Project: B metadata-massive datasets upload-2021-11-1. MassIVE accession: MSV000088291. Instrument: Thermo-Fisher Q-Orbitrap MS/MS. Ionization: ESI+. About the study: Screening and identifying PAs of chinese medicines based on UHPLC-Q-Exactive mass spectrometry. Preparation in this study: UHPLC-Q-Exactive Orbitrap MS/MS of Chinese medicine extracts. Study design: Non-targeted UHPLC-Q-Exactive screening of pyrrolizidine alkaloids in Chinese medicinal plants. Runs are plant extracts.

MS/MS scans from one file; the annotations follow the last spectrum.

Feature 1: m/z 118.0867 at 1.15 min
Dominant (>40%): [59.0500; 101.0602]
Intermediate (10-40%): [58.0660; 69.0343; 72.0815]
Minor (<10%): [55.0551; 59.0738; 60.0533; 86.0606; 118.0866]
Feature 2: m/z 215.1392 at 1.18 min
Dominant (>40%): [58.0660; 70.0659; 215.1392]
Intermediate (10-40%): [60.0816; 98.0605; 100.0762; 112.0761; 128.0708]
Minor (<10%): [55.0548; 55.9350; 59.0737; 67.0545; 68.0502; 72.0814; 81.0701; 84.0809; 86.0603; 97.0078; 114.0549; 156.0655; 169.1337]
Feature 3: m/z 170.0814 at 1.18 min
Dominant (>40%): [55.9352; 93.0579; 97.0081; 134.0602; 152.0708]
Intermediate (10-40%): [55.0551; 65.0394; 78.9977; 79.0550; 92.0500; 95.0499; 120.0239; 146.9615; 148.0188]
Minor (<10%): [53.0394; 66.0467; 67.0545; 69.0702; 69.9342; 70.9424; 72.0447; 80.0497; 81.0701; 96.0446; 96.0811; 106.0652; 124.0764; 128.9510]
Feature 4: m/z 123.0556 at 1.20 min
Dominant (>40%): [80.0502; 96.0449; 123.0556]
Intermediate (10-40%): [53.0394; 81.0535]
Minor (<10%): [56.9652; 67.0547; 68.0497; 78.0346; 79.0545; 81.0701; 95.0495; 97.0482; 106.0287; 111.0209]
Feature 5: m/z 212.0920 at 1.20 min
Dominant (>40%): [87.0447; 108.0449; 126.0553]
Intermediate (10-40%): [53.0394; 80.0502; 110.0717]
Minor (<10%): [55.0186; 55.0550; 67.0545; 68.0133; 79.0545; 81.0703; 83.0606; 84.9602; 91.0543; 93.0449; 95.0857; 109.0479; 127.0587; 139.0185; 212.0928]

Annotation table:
1 (118.0867): The ion is C5H12NO2+.
Fragment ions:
  m/z 55.0551 C4H7+ (CH5NO2 lost)
  m/z 58.0660 C3H8N+ (C2H4O2 lost)
  m/z 59.0500 C3H7O+ (C2H5NO lost)
  m/z 69.0343 C4H5O+ (CH7NO lost)
  m/z 72.0815 C4H10N+ (CH2O2 lost)
  m/z 101.0602 C5H9O2+ (NH3 lost)
  m/z 118.0866 C5H12NO2+ (precursor)
2 (215.1392): The ion is C10H19N2O3+.
Fragment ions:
  m/z 58.0660 C3H8N+ (C7H11NO3 lost)
  m/z 60.0816 C3H10N+ (C7H9NO3 lost)
  m/z 67.0545 C5H7+ (C5H12N2O3 lost)
  m/z 68.0502 C4H6N+ (C6H13NO3 lost)
  m/z 70.0659 C4H8N+ (C6H11NO3 lost)
  m/z 72.0814 C4H10N+ (C6H9NO3 lost)
  m/z 84.0809 C5H10N+ (C5H9NO3 lost)
  m/z 86.0603 C4H8NO+ (C6H11NO2 lost)
  m/z 98.0605 C5H8NO+ (C5H11NO2 lost)
  m/z 100.0762 C5H10NO+ (C5H9NO2 lost)
  m/z 112.0761 C6H10NO+ (C4H9NO2 lost)
  m/z 114.0549 C5H8NO2+ (C5H11NO lost)
  m/z 128.0708 C6H10NO2+ (C4H9NO lost)
  m/z 156.0655 C7H10NO3+ (C3H9N lost)
  m/z 215.1392 C10H19N2O3+ (precursor)
3 (170.0814): The ion is C8H12NO3+. This ion alone may not settle the call.
Fragment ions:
  m/z 53.0394 C4H5+ (C4H7NO3 lost)
  m/z 55.0551 C4H7+ (C4H5NO3 lost)
  m/z 65.0394 C5H5+ (C3H7NO3 lost)
  m/z 67.0545 C5H7+ (C3H5NO3 lost)
  m/z 69.0702 C5H9+ (C3H3NO3 lost)
  m/z 72.0447 C3H6NO+ (C5H6O2 lost)
  m/z 79.0550 C6H7+ (C2H5NO3 lost)
  m/z 80.0497 C5H6N+ (C3H6O3 lost)
  m/z 81.0701 C6H9+ (C2H3NO3 lost)
  m/z 92.0500 C6H6N+ (C2H6O3 lost)
  m/z 93.0579 C6H7N+•
  m/z 95.0499 C6H7O+ (C2H5NO2 lost)
  m/z 96.0446 C5H6NO+ (C3H6O2 lost)
  m/z 106.0652 C7H8N+ (CH2O2 + H2O lost)
  m/z 124.0764 C7H10NO+ (CH2O2 lost)
  m/z 134.0602 C8H8NO+ (2 H2O lost)
  m/z 152.0708 C8H10NO2+ (H2O lost)
4 (123.0556): Neutral formula C6H6N2O ([M+H]+); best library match Nicotinamide, SMILES NC(=O)c1cccnc1. Class: Organoheterocyclic compounds > Pyridines and derivatives.
Fragment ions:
  m/z 53.0394 C4H5+ (C2H2N2O lost)
  m/z 68.0497 C4H6N+ (C2HNO lost)
  m/z 78.0346 C5H4N+ (CH3NO lost)
  m/z 80.0502 C5H6N+ (HNCO lost)
  m/z 96.0449 C5H6NO+ (HCN lost)
  m/z 106.0287 C6H4NO+ (NH3 lost)
  m/z 123.0556 C6H7N2O+ (precursor)
5 (212.0920): The ion is C10H14NO4+.
Possible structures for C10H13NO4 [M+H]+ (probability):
  4-[2-formyl-5-(hydroxymethyl)pyrrol-1-yl]butanoic acid, O=Cc1ccc(CO)n1CCCC(=O)O, p=0.15
  4-[5-hydroxy-2-(hydroxymethyl)pyridin-1-ium-1-yl]butanoate, O=C([O-])CCC[n+]1cc(O)ccc1CO, p=0.08
  4-(3-hydroxy-2-methyl-4-oxo-1-pyridinyl)butanoic acid, Cc1c(O)c(=O)ccn1CCCC(=O)O, p=0.03
  something else, p=0.74
Fragment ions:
  m/z 53.0394 C4H5+ (C6H9NO4 lost)
  m/z 55.0186 C3H3O+ (C7H11NO3 lost)
  m/z 67.0545 C5H7+ (C5H7NO4 lost)
  m/z 68.0133 C3H2NO+ (C7H12O3 lost)
  m/z 80.0502 C5H6N+ (C5H8O4 lost)
  m/z 87.0447 C4H7O2+ (C6H7NO2 lost)
  m/z 91.0543 C7H7+ (C3H7NO4 lost)
  m/z 108.0449 C6H6NO+ (C4H8O3 lost)
  m/z 126.0553 C6H8NO2+ (C4H6O2 lost)
  m/z 212.0928 C10H14NO4+ (precursor)
